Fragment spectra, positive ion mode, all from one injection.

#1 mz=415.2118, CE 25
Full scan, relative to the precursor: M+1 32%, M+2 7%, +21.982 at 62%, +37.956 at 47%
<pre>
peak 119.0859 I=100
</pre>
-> The ion is C24H31O6+. Elutes at 20.6 min.
Possible structures (probability): 0.30 Schizandrin, COc1cc2c(c(OC)c1OC)-c1c(cc(OC)c(OC)c1OC)CC(C)(O)C(C)C2 as [M+H-H2O]+; 0.11 Dimethyldibenzylidene sorbitol, Cc1ccc(C2OC3COC(c4ccc(C)c(C)c4)OC3C(C(O)CO)O2)cc1C as [M+H]+; 0.05 CCc1ccc(C2OC3COC(c4ccc(CC)cc4)OC3C(C(O)CO)O2)cc1 as [M+H]+; 0.54 none of these
Annotated peaks: 119.0859 C9H11+

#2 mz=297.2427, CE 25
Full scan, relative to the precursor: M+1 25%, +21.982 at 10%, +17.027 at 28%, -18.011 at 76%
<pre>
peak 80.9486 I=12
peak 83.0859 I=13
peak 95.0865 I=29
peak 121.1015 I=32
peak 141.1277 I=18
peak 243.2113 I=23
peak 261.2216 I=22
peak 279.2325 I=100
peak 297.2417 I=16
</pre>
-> The ion is C18H33O3+. Elutes at 21.6 min.
Annotated peaks: 83.0859 C6H11+; 95.0865 C7H11+; 121.1015 C9H13+; 141.1277 C9H17O+; 243.2113 C18H27+ (3 H2O lost); 261.2216 C18H29O+ (2 H2O lost); 279.2325 C18H31O2+ (H2O lost); 297.2417 C18H33O3+ precursor

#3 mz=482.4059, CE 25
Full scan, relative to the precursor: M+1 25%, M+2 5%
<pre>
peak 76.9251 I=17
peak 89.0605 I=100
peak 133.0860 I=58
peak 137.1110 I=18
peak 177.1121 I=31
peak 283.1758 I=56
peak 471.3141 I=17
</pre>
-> Ion C25H56NO7+, likely [M+NH4]+ of C25H52O7; structure open. Class: Organooxygen compounds. Elutes at 20.5 min.
Possible structures for C25H52O7 [M+NH4]+ (probability): 0.28 CCCCCCCCCCCCCOCCOCCOCCOCCOCCOCCO; 0.06 CCCCCCCCCCCC(C)OCCOCCOCCOCCOCCOCCO (in silico); 0.66 none of these
Annotated peaks: 283.1758 C12H27O7+

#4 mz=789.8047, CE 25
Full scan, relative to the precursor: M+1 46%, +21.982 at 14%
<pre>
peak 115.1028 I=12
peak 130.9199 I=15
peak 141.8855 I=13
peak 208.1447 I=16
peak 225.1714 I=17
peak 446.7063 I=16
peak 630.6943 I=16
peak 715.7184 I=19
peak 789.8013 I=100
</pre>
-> Not annotated. Elutes at 21.3 min.

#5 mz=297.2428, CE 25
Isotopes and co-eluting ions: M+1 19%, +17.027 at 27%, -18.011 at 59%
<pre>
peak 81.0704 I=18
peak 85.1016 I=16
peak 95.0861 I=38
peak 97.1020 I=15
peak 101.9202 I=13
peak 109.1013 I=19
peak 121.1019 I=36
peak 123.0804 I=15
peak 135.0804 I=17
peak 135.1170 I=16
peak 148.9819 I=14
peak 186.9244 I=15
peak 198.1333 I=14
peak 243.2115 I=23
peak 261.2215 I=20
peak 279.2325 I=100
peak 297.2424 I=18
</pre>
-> The ion is C18H33O3+. Elutes at 21.5 min.
Annotated peaks: 81.0704 C6H9+; 85.1016 C6H13+; 95.0861 C7H11+; 97.1020 C7H13+; 109.1013 C8H13+; 121.1019 C9H13+; 123.0804 C8H11O+; 135.0804 C9H11O+; 135.1170 C10H15+; 243.2115 C18H27+ (3 H2O lost); 261.2215 C18H29O+ (2 H2O lost); 279.2325 C18H31O2+ (H2O lost); 297.2424 C18H33O3+ precursor

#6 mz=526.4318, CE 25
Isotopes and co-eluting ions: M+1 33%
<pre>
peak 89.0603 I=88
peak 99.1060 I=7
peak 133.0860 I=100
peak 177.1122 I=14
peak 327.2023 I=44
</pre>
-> Ion C27H60NO8+, likely [M+NH4]+ of C27H56O8; structure open. Class: Organooxygen compounds. Elutes at 20.4 min.
Possible structures for C27H56O8 [M+NH4]+ (probability): 0.19 CCCCCCCCCCCCCOCCOCCOCCOCCOCCOCCOCCO; 0.10 CCCCCCCCCCCC(C)OCCOCCOCCOCCOCCOCCOCCO (in silico); 0.71 none of these
Annotated peaks: 327.2023 C14H31O8+

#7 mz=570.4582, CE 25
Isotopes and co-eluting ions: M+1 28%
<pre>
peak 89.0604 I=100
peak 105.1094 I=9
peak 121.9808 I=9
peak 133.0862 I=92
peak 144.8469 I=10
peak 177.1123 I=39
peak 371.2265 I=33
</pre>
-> Ion C29H64NO9+, likely [M+NH4]+ of C29H60O9; structure open. Class: Organooxygen compounds. Elutes at 20.4 min.
Possible structures for C29H60O9 [M+NH4]+ (probability): 0.26 CCCCCCCCCCCC(C)OCCOCCOCCOCCOCCOCCOCCOCCO; 0.14 CCCCCCCCCCCCCOCCOCCOCCOCCOCCOCCOCCOCCO; 0.04 CCCCCCCCCCC(CC)OCCOCCOCCOCCOCCOCCOCCOCCO (in silico); 0.03 CCCCCCC(CCCCCC)OCCOCCOCCOCCOCCOCCOCCOCCO (in silico); 0.53 none of these
Annotated peaks: 89.0604 C4H9O2+; 133.0862 C6H13O3+; 177.1123 C8H17O4+

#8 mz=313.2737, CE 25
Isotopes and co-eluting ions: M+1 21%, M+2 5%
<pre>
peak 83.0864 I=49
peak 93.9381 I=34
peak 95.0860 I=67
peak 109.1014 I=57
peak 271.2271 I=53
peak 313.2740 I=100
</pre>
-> The ion is C19H37O3+. Elutes at 20.4 min.
Annotated peaks: 83.0864 C6H11+; 95.0860 C7H11+; 109.1014 C8H13+; 271.2271 C16H31O3+ (C3H6 lost); 313.2740 C19H37O3+ precursor

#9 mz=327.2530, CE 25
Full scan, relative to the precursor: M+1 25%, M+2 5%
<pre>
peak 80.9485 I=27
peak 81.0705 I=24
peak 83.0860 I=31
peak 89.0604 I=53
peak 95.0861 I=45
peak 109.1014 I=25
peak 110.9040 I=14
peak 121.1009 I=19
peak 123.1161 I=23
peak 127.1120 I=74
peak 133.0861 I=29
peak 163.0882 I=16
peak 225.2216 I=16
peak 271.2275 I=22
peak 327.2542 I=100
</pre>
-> The ion is C19H35O4+. Elutes at 20.4 min.
Annotated peaks: 81.0705 C6H9+; 83.0860 C6H11+; 95.0861 C7H11+; 109.1014 C8H13+; 121.1009 C9H13+; 127.1120 C8H15O+; 225.2216 C15H29O+; 271.2275 C16H31O3+ (C3H4O lost); 327.2542 C19H35O4+ precursor

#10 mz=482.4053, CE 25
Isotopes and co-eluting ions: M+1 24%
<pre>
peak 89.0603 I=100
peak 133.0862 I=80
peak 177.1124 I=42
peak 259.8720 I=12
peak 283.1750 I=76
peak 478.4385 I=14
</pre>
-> Ion C25H56NO7+, likely [M+NH4]+ of C25H52O7; structure open. Class: Organooxygen compounds. Elutes at 20.3 min.
Possible structures for C25H52O7 [M+NH4]+ (probability): 0.28 CCCCCCCCCCCCCOCCOCCOCCOCCOCCOCCO; 0.06 CCCCCCCCCCCC(C)OCCOCCOCCOCCOCCOCCO (in silico); 0.66 none of these

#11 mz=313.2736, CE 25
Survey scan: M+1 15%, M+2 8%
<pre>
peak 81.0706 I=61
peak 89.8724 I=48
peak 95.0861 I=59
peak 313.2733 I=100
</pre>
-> The ion is C19H37O3+. Elutes at 20.6 min.
Annotated peaks: 81.0706 C6H9+; 95.0861 C7H11+; 313.2733 C19H37O3+ precursor

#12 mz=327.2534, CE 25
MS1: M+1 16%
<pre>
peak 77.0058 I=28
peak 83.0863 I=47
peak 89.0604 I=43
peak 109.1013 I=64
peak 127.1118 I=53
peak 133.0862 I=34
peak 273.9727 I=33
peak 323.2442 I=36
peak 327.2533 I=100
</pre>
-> The ion is C19H35O4+. Elutes at 21.1 min.
Annotated peaks: 83.0863 C6H11+; 109.1013 C8H13+; 127.1118 C8H15O+; 327.2533 C19H35O4+ precursor

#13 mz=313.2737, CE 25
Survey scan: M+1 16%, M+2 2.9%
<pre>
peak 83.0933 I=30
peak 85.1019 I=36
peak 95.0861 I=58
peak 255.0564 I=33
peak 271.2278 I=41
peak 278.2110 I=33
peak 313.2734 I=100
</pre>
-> The ion is C19H37O3+. Elutes at 20.3 min.
Annotated peaks: 85.1019 C6H13+; 95.0861 C7H11+; 271.2278 C16H31O3+ (C3H6 lost); 313.2734 C19H37O3+ precursor

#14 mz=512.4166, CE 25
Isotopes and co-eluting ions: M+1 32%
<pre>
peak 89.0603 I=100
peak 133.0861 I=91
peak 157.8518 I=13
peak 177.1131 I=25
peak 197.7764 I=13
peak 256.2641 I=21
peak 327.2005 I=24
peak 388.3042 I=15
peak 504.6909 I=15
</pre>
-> The ion is C26H58NO8+. Class: Organooxygen compounds. Elutes at 20.4 min.
Annotated peaks: 89.0603 C4H9O2+; 133.0861 C6H13O3+; 177.1131 C8H17O4+; 256.2641 C16H34NO+

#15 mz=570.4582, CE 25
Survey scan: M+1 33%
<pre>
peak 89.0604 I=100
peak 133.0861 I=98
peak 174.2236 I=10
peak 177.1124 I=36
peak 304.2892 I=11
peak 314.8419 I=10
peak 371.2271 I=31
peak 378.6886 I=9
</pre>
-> Ion C29H64NO9+, likely [M+NH4]+ of C29H60O9; structure open. Class: Organooxygen compounds. Elutes at 20.3 min.
Possible structures for C29H60O9 [M+NH4]+ (probability): 0.26 CCCCCCCCCCCC(C)OCCOCCOCCOCCOCCOCCOCCOCCO; 0.14 CCCCCCCCCCCCCOCCOCCOCCOCCOCCOCCOCCOCCO; 0.04 CCCCCCCCCCC(CC)OCCOCCOCCOCCOCCOCCOCCOCCO (in silico); 0.03 CCCCCCC(CCCCCC)OCCOCCOCCOCCOCCOCCOCCOCCO (in silico); 0.53 none of these
Annotated peaks: 89.0604 C4H9O2+; 133.0861 C6H13O3+; 177.1124 C8H17O4+

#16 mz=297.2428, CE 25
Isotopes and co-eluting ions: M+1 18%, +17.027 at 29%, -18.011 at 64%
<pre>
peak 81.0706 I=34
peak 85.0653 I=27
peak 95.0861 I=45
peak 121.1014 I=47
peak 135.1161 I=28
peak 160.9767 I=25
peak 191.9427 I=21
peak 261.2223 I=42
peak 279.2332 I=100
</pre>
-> The ion is C18H33O3+. Elutes at 21.4 min.
Annotated peaks: 81.0706 C6H9+; 85.0653 C5H9O+; 95.0861 C7H11+; 121.1014 C9H13+; 261.2223 C18H29O+ (2 H2O lost); 279.2332 C18H31O2+ (H2O lost)

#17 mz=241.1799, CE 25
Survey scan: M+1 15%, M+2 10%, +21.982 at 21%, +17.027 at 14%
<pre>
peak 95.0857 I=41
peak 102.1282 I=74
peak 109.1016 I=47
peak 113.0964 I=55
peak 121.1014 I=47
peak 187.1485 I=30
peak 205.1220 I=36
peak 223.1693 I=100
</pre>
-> The ion is C14H25O3+. Elutes at 21.5 min.
Annotated peaks: 95.0857 C7H11+; 109.1016 C8H13+; 113.0964 C7H13O+; 121.1014 C9H13+; 187.1485 C14H19+ (3 H2O lost); 223.1693 C14H23O2+ (H2O lost)

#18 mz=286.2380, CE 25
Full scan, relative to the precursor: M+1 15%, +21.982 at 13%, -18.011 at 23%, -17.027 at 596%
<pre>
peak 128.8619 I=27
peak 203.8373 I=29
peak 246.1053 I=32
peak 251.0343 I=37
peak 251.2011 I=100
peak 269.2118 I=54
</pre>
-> The ion is C16H32NO3+. Elutes at 21.4 min.
Possible structures for C16H28O3 [M+NH4]+ (probability): 0.11 3-oxo-2-pentyl-cyclopentanehexanoic acid, CCCCCC1C(=O)CCC1CCCCCC(=O)O; 0.03 10-cyclohexyl-10-oxodecanoic acid, O=C(O)CCCCCCCCC(=O)C1CCCCC1; 0.86 none of these
Annotated peaks: 251.2011 C16H27O2+ (H2O + NH3 lost); 269.2118 C16H29O3+ (NH3 lost)

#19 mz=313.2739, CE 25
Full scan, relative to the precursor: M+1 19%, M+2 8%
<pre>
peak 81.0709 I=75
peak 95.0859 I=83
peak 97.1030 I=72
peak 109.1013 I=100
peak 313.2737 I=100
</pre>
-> The ion is C19H37O3+. Elutes at 20.8 min.
Possible structures for C19H38O4 [M+H-H2O]+ (probability): 0.25 2,4-dihydroxyheptadecyl acetate, CCCCCCCCCCCCCC(O)CC(O)COC(C)=O; 0.75 none of these
Annotated peaks: 81.0709 C6H9+; 95.0859 C7H11+; 109.1013 C8H13+; 313.2737 C19H37O3+ precursor

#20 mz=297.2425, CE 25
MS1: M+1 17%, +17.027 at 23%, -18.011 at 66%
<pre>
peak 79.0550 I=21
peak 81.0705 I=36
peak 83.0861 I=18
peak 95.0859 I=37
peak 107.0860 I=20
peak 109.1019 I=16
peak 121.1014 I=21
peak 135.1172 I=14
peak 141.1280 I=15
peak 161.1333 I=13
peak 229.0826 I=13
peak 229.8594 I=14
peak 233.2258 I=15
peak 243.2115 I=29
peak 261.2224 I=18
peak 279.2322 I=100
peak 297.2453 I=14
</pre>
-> The ion is C18H33O3+. Elutes at 20.6 min.
Annotated peaks: 79.0550 C6H7+; 81.0705 C6H9+; 83.0861 C6H11+; 95.0859 C7H11+; 107.0860 C8H11+; 109.1019 C8H13+; 121.1014 C9H13+; 135.1172 C10H15+; 141.1280 C9H17O+; 161.1333 C12H17+; 243.2115 C18H27+ (3 H2O lost); 261.2224 C18H29O+ (2 H2O lost); 279.2322 C18H31O2+ (H2O lost); 297.2453 C18H33O3+ precursor

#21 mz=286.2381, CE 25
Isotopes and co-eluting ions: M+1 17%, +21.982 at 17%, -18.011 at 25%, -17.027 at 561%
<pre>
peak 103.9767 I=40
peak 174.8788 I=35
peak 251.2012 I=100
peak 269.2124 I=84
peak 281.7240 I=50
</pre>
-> The ion is C16H32NO3+. Elutes at 21.0 min.
Possible structures for C16H28O3 [M+NH4]+ (probability): 0.12 3-oxo-2-pentyl-cyclopentanehexanoic acid, CCCCCC1C(=O)CCC1CCCCCC(=O)O; 0.88 none of these
Annotated peaks: 251.2012 C16H27O2+ (H2O + NH3 lost); 269.2124 C16H29O3+ (NH3 lost)

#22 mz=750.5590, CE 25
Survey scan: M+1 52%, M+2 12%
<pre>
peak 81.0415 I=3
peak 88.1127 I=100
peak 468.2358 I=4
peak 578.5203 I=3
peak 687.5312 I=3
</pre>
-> Unknown. Elutes at 20.3 min.

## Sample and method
MS platform: Thermo Q Exactive Orbitrap
Run type: pooled QC
Method: positive ion mode
Sample metadata: chromatography: Reversed phase; ACQUITY UPLC CSH C18 (150 x 2.1mm,1.7um); material: Renal cancer cells (RCC4); sample source: Renal cancer cells (RCC4) Factor Value[Ion
Data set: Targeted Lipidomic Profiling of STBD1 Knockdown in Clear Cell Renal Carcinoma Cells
